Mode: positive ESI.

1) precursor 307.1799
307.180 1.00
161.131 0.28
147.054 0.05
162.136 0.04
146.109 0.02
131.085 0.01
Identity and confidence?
Main product ions: 161.131 C12H17+, 147.054 C8H7N2O+. The ion is C20H23N2O+. Likely class: Diazanaphthalenes. Estimated probability 1.00. Observed at 495 s.

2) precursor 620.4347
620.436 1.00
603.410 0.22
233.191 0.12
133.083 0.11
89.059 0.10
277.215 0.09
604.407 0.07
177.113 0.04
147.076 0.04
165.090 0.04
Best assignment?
Fragment formulas: 603.410 C32H59O10+, 277.215 C18H29O2+, 233.191 C16H25O+, 89.059 C4H9O2+. The ion is C32H62NO10+. Likely class: Benzene and substituted derivatives. Estimated probability 0.99. Observed at 491 s.

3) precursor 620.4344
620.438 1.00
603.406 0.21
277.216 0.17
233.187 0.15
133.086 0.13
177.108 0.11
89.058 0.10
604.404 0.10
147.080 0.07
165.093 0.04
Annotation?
Fragment formulas: 603.406 C32H59O10+, 277.216 C18H29O2+. The ion is C32H62NO10+. Likely class: Phenol ethers. Estimated probability 0.97. Observed at 481 s.

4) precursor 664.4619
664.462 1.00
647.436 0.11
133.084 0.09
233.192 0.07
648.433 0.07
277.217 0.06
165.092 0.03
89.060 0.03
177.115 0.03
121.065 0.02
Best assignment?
Fragment formulas: 648.433 C33H62NO11+, 647.436 C34H63O11+, 133.084 C6H13O3+. The ion is C34H66NO11+. Likely class: Benzene and substituted derivatives. Estimated probability 0.99. Observed at 485 s.

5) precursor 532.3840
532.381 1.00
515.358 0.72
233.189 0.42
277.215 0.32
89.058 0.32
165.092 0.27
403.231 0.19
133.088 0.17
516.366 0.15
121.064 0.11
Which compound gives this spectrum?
Fragment formulas: 515.358 C28H51O8+, 233.189 C16H25O+. The ion is C28H54NO8+. Likely class: Benzene and substituted derivatives. Estimated probability 0.99. Observed at 488 s.

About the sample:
Organism: Citrus sinensis
Mass spectrometer: maXis 4G
Study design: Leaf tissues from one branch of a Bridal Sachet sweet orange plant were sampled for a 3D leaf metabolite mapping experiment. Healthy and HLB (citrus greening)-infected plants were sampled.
Sample: extract: ethanol (100%); material: leaf
Title: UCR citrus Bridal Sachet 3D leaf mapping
Keywords: citrus, orange, HLB, greening, leaf
